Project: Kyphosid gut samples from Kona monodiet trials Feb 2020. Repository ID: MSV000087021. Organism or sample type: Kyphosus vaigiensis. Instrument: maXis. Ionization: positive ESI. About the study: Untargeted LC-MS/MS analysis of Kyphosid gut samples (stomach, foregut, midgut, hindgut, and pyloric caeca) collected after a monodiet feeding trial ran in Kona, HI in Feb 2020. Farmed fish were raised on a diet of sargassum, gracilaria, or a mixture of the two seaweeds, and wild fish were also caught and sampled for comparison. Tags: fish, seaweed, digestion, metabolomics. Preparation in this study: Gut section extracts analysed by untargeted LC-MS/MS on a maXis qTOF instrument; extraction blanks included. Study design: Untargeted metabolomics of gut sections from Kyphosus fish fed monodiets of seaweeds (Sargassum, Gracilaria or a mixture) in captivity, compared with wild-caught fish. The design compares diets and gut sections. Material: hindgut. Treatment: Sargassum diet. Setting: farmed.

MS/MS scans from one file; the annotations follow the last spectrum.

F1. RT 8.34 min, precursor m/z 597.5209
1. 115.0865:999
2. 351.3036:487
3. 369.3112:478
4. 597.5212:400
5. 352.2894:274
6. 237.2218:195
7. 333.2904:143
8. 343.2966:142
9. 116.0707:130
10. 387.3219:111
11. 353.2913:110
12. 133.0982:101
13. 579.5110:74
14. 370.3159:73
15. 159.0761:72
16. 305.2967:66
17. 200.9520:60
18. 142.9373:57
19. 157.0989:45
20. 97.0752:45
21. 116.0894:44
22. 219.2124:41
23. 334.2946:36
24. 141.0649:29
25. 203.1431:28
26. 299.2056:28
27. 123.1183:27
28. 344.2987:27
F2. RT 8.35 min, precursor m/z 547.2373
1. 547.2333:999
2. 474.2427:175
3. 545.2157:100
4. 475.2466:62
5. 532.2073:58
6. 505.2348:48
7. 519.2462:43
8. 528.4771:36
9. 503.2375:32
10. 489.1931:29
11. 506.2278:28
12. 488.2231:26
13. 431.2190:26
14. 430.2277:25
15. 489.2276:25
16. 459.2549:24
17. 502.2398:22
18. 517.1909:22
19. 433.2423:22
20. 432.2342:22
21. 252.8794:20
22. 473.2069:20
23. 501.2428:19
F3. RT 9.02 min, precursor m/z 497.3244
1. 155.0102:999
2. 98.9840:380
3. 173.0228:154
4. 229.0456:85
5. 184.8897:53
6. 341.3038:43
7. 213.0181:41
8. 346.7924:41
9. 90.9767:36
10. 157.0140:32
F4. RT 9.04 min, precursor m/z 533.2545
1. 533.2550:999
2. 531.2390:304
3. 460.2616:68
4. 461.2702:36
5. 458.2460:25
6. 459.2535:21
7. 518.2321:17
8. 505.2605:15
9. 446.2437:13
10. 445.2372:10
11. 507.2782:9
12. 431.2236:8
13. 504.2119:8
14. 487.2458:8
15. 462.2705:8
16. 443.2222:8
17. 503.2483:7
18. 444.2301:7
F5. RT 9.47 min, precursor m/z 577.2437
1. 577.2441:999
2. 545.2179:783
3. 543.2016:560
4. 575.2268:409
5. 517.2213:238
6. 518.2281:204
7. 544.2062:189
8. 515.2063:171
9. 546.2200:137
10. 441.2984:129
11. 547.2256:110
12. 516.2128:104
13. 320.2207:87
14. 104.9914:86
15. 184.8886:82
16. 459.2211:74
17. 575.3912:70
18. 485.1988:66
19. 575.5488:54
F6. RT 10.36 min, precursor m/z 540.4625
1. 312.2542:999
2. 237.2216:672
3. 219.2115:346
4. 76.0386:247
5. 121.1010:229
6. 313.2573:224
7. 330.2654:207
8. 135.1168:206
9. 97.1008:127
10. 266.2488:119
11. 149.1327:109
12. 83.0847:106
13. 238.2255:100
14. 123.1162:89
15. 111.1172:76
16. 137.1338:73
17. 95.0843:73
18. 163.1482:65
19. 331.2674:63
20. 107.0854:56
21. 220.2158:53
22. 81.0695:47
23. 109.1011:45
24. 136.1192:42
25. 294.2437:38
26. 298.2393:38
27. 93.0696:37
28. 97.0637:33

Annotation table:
F1 (597.5209): Ion C35H69N2O5+, likely [M+H]+ of C35H68N2O5; structure open. (p = 0.98).
Candidates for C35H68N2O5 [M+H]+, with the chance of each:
CCCCCCCCCCCCCC(=O)OC(CCCCCCCCCCCCC)CC(=O)NC(CCCN)C(=O)O (in silico), p=16%
none of these, p=84%
Fragment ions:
597.5212 C35H69N2O5+ precursor
579.5110 C35H67N2O4+ loss of H2O
387.3219 C21H43N2O4+
369.3112 C21H41N2O3+
343.2966 C19H39N2O3+
237.2218 C16H29O+
159.0761 C6H11N2O3+
116.0707 C5H10NO2+
115.0865 C5H11N2O+
97.0752 C5H9N2+
F2 (547.2373): Unassigned.
F3 (497.3244): Lipid LPG O-18:1 (C24H49O8P, [M+H]+); chains and positions are not fixed. (p = 0.91).
Fragment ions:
341.3038 C21H41O3+
155.0102 C3H8O5P+
98.9840 H4O4P+
F4 (533.2545): The ion is best explained as C32H37O7+.
Fragment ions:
533.2550 C32H37O7+ precursor
505.2605 C31H37O6+ loss of CO
461.2702 C30H37O4+ loss of C2O3
460.2616 C30H36O4+•
459.2535 C30H35O4+ loss of C2H2O3
F5 (577.2437): Unknown.
F6 (540.4625): Ion C32H62NO5+, likely [M+H]+ of C32H61NO5; structure open.
Candidates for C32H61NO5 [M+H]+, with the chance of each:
CCCCCCCCCCCCCC(=O)OC(CCCCCCCCCCCCC)CC(=O)NCC(=O)O (in silico), p=12%
CC(C)CCCCCCCCCCC(=O)OC(CCCCCCCCCCC(C)C)CC(=O)NCC(=O)O, p=7%
2-(8-tetradecanoyloxyhexadecanoylamino)acetic acid, CCCCCCCCCCCCCC(=O)OC(CCCCCCCC)CCCCCCC(=O)NCC(=O)O, p=5%
none of these, p=76%
Fragment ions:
330.2654 C18H36NO4+
312.2542 C18H34NO3+
266.2488 C17H32NO+
237.2216 C16H29O+
219.2115 C16H27+
163.1482 C12H19+
149.1327 C11H17+
135.1168 C10H15+
123.1162 C9H15+
121.1010 C9H13+
111.1172 C8H15+
109.1011 C8H13+
107.0854 C8H11+
97.1008 C7H13+
83.0847 C6H11+
81.0695 C6H9+
76.0386 C2H6NO2+
